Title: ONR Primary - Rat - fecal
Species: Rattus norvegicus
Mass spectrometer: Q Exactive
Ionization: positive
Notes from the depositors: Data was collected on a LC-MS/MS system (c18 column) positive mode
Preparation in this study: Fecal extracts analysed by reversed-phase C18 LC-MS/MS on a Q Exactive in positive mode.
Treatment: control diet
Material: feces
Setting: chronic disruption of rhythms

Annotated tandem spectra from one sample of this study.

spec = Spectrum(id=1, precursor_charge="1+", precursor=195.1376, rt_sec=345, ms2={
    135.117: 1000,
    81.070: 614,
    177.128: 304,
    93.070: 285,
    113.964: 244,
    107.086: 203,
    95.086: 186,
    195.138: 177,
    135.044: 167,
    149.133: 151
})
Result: The ion is C12H19O2+.
Assigned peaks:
- 195.138 C12H19O2+ (precursor)
- 177.128 C12H17O+ loss of H2O
- 149.133 C11H17+ loss of CH2O2
- 135.117 C10H15+ loss of C2H4O2
- 107.086 C8H11+ loss of C4H8O2
- 95.086 C7H11+
- 93.070 C7H9+
- 81.070 C6H9+

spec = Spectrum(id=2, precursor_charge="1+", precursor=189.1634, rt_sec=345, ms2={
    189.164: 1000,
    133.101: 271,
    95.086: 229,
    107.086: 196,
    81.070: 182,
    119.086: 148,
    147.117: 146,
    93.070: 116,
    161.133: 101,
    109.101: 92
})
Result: The ion is C14H21+.
Assigned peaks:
- 189.164 C14H21+ (precursor)
- 161.133 C12H17+ loss of C2H4
- 147.117 C11H15+ loss of C3H6
- 133.101 C10H13+ loss of C4H8
- 119.086 C9H11+ loss of C5H10
- 109.101 C8H13+ loss of C6H8
- 107.086 C8H11+ loss of C6H10
- 95.086 C7H11+ loss of C7H10
- 93.070 C7H9+ loss of C7H12
- 81.070 C6H9+

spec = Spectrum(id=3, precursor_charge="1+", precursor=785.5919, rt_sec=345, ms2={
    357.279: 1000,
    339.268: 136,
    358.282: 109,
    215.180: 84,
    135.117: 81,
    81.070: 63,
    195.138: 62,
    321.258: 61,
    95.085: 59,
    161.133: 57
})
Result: The ion is C48H81O8+. Class: Steroids and steroid derivatives.
Possible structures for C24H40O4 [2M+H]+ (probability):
- 0.30 Deoxycholic acid, CC(CCC(=O)O)C1CCC2C3CCC4CC(O)CCC4(C)C3CC(O)C12C
- 0.13 ChenoDeoxyCholic acid, CC(CCC(=O)O)C1CCC2C3C(O)CC4CC(O)CCC4(C)C3CCC12C
- 0.05 Hyodeoxycholic acid, CC(CCC(=O)O)C1CCC2C3CC(O)C4CC(O)CCC4(C)C3CCC12C
- 0.04 CC(CCC(=O)O)C1CCC2C3CCC4CC(O)CCC4(C)C3C(O)CC12C
- 0.03 1beta,3alpha-Dihydroxy-5beta-cholan-24-oic Acid, CC(CCC(=O)O)C1CCC2C3CCC4CC(O)CC(O)C4(C)C3CCC12C
- 0.45 something else
Assigned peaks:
- 357.279 C24H37O2+
- 339.268 C24H35O+
- 321.258 C24H33+
- 215.180 C16H23+
- 195.138 C12H19O2+
- 161.133 C12H17+
- 135.117 C10H15+
- 95.085 C7H11+
- 81.070 C6H9+

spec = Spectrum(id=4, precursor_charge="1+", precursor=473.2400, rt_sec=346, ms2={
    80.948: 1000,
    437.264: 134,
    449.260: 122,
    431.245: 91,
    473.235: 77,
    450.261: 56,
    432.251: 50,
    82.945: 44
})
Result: Not annotated.

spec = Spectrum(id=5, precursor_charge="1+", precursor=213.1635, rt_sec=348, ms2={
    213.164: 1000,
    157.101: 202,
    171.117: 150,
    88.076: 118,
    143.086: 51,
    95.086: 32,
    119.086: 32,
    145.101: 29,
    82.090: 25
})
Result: The ion is C16H21+.
Possible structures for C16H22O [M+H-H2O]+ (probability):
- 0.13 1,4a-dimethyl-2,3,4,9,10,10a-hexahydrophenanthren-1-ol, CC1(O)CCCC2(C)c3ccccc3CCC12
- 0.07 1,1,4a-trimethyl-3,4,9,9a-tetrahydro-2H-fluoren-9-ol, CC1(C)CCCC2(C)c3ccccc3C(O)C12
- 0.05 2,4a-dimethyl-1,3,4,9,10,10a-hexahydrophenanthren-2-ol, CC1(O)CCC2(C)c3ccccc3CCC2C1
- 0.75 something else
Assigned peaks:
- 213.164 C16H21+ (precursor)
- 171.117 C13H15+ loss of C3H6
- 157.101 C12H13+ loss of C4H8
- 145.101 C11H13+ loss of C5H8
- 143.086 C11H11+ loss of C5H10
- 119.086 C9H11+ loss of C7H10
- 95.086 C7H11+

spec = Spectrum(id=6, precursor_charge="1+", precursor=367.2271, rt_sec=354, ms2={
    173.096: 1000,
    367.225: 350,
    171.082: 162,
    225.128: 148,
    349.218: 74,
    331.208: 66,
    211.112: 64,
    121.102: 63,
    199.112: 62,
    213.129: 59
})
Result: The ion is C24H31O3+. Class: Steroids and steroid derivatives.
Assigned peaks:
- 367.225 C24H31O3+ (precursor)
- 225.128 C16H17O+
- 211.112 C15H15O+
- 199.112 C14H15O+
- 173.096 C12H13O+
- 171.082 C12H11O+
- 121.102 C9H13+

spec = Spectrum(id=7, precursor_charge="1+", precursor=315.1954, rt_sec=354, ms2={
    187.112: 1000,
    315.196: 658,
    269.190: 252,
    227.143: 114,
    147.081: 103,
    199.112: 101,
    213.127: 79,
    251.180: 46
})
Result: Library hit: 1,4a-dimethyl-9-oxo-7-propan-2-yl-3,4,10,10a-tetrahydro-2H-phenanthrene-1-carboxylic acid; C20H26O3; [M+H]+; CC(C)c1ccc2c(c1)C(=O)CC1C(C)(C(=O)O)CCCC21C. Class: Lipids and lipid-like molecules / Prenol lipids.
Assigned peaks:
- 315.196 C20H27O3+ (precursor)
- 269.190 C19H25O+ loss of CH2O2
- 251.180 C19H23+ loss of CH2O2 + H2O
- 227.143 C16H19O+ loss of C4H8O2
- 213.127 C15H17O+
- 199.112 C14H15O+
- 187.112 C13H15O+
- 147.081 C10H11O+

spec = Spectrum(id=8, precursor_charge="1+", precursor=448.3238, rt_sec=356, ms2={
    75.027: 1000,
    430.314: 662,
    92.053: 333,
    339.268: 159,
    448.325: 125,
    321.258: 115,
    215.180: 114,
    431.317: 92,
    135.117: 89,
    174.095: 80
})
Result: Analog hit: Met-CDCA | CSCCC(NC(=O)CCC(C)C1CCC2C3C(O)CC4CC(O)CCC4(C)C3CCC12C)C(=O)O | [M+H-H2O]+ | delta -58.0055 | -C2H2O2. That gives C27H46NO2S+. Treat the relationship as a lead only.
Assigned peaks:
- 448.325 C27H46NO2S+ (precursor)
- 430.314 C27H44NOS+ loss of H2O
- 339.268 C24H35O+
- 321.258 C24H33+
- 215.180 C16H23+
- 174.095 C8H16NOS+
- 135.117 C10H15+
- 92.053 C3H10NS+
- 75.027 C3H7S+

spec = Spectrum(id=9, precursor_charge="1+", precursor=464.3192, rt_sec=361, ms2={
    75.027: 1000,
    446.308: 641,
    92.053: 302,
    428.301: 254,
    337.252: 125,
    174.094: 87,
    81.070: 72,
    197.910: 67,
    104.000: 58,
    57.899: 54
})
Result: The ion is C27H46NO3S+.
Possible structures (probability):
- 0.07 CSCCNC(=O)CCC(C)C1CCC2C3C(O)C(O)C4CC(O)CCC4(C)C3CCC12C as [M+H-H2O]+
- 0.06 CSCCNC(=O)CCC(C)C1CCC2C3C(O)CC4CC(=O)CCC4(C)C3CCC12C as [M+H]+ (in silico)
- 0.04 CSCCNC(=O)CCC(C)C1CCC2C3CCC4CC(=O)CCC4(C)C3CC(O)C12C as [M+H]+ (in silico)
- 0.83 something else
Assigned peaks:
- 446.308 C27H44NO2S+ loss of H2O
- 337.252 C24H33O+
- 92.053 C3H10NS+
- 81.070 C6H9+
- 75.027 C3H7S+

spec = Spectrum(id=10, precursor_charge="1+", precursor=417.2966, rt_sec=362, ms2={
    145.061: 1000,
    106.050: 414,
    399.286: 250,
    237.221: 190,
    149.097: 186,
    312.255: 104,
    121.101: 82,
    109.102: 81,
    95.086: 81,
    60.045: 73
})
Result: Likely formula C21H40N2O6 ([M+H]+, ion C21H41N2O6+).
Possible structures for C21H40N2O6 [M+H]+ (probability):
- 0.15 CCCCCCCCCCCCCC(O)CC(=O)NCC(=O)NC(CO)C(=O)O (in silico)
- 0.06 CC(C)CCCCCCCCCCC(O)CC(=O)NCC(=O)NC(CO)C(=O)O (in silico)
- 0.79 something else
Assigned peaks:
- 399.286 C21H39N2O5+ loss of H2O
- 237.221 C16H29O+
- 149.097 C10H13O+
- 145.061 C5H9N2O3+
- 121.101 C9H13+
- 109.102 C8H13+
- 106.050 C3H8NO3+
- 95.086 C7H11+
- 60.045 C2H6NO+

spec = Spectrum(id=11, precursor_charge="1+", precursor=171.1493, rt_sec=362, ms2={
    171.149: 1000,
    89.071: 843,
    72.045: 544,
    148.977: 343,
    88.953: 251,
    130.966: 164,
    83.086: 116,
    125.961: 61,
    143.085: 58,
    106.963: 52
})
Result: The ion is C9H19N2O+.
Possible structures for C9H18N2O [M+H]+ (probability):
- 0.37 3-Cyclohexyl-1,1-dimethylurea, CN(C)C(=O)NC1CCCCC1
- 0.63 something else
Assigned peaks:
- 171.149 C9H19N2O+ (precursor)
- 89.071 C3H9N2O+ loss of C6H10
- 83.086 C6H11+ loss of C3H8N2O
- 72.045 C3H6NO+ loss of C6H13N

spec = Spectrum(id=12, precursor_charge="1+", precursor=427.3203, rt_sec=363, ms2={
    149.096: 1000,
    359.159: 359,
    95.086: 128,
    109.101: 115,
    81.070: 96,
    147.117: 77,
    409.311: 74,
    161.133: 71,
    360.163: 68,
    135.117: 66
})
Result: The ion is C28H43O3+.
Assigned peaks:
- 409.311 C28H41O2+ loss of H2O
- 161.133 C12H17+
- 149.096 C10H13O+
- 147.117 C11H15+
- 135.117 C10H15+
- 109.101 C8H13+
- 95.086 C7H11+
- 81.070 C6H9+

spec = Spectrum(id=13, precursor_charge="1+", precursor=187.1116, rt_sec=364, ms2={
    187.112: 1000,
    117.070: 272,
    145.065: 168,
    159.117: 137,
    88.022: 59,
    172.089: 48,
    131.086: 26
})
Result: The ion is C13H15O+.
Assigned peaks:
- 187.112 C13H15O+ (precursor)
- 172.089 C12H12O+•
- 159.117 C12H15+ loss of CO
- 145.065 C10H9O+ loss of C3H6
- 131.086 C10H11+ loss of C3H4O
- 117.070 C9H9+ loss of C4H6O

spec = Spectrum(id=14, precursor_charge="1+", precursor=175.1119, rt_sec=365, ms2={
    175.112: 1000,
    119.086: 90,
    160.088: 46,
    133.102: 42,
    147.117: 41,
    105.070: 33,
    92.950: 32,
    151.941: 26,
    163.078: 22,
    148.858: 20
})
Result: The ion is C12H15O+.
Assigned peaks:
- 175.112 C12H15O+ (precursor)
- 160.088 C11H12O+•
- 147.117 C11H15+ loss of CO
- 133.102 C10H13+ loss of C2H2O
- 119.086 C9H11+ loss of C3H4O
- 105.070 C8H9+ loss of C4H6O

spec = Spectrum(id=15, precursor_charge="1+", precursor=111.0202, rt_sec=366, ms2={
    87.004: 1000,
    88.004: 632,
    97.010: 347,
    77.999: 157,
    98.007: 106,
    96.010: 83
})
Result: Unknown.

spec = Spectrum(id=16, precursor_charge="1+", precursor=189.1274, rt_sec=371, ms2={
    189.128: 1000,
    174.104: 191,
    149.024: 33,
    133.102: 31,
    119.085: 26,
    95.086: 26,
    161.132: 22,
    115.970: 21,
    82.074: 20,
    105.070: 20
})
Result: The ion is C13H17O+.
Possible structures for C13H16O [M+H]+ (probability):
- 0.10 3,4,5,6,7-pentamethyl-1-benzofuran, Cc1c(C)c(C)c2c(C)coc2c1C
- 0.90 something else
Assigned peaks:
- 189.128 C13H17O+ (precursor)
- 174.104 C12H14O+•
- 161.132 C12H17+ loss of CO
- 133.102 C10H13+ loss of C3H4O
- 119.085 C9H11+ loss of C4H6O
- 105.070 C8H9+ loss of C5H8O
- 95.086 C7H11+ loss of C6H6O

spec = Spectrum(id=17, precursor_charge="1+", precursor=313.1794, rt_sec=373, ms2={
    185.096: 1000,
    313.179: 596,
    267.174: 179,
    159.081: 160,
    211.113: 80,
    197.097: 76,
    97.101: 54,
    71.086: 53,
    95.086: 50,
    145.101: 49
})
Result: The ion is C20H25O3+. Class: Prenol lipids.
Assigned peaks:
- 313.179 C20H25O3+ (precursor)
- 267.174 C19H23O+ loss of CH2O2
- 211.113 C15H15O+
- 197.097 C14H13O+
- 185.096 C13H13O+
- 159.081 C11H11O+
- 145.101 C11H13+
- 97.101 C7H13+
- 95.086 C7H11+
- 71.086 C5H11+

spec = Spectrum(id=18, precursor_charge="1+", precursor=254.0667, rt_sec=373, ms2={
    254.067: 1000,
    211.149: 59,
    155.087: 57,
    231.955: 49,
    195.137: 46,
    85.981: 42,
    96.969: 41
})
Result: Unknown.

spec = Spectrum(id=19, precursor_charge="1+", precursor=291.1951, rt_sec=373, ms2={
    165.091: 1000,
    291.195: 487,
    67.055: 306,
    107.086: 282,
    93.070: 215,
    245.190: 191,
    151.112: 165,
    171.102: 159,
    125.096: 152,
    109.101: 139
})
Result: The ion is C18H27O3+.
Assigned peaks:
- 291.195 C18H27O3+ (precursor)
- 245.190 C17H25O+ loss of CH2O2
- 171.102 C9H15O3+
- 165.091 C10H13O2+
- 151.112 C10H15O+
- 125.096 C8H13O+
- 109.101 C8H13+
- 107.086 C8H11+
- 93.070 C7H9+
- 67.055 C5H7+

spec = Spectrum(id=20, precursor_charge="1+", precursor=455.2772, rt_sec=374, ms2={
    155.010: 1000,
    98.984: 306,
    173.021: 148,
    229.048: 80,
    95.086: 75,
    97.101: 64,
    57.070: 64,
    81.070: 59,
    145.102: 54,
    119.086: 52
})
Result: Likely formula C21H43O8P ([M+H]+, ion C21H44O8P+). Class: Glycerophospholipids.
Assigned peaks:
- 229.048 C6H14O7P+
- 173.021 C3H10O6P+
- 155.010 C3H8O5P+
- 145.102 C11H13+
- 119.086 C9H11+
- 98.984 H4O4P+
- 97.101 C7H13+
- 95.086 C7H11+
- 81.070 C6H9+
- 57.070 C4H9+
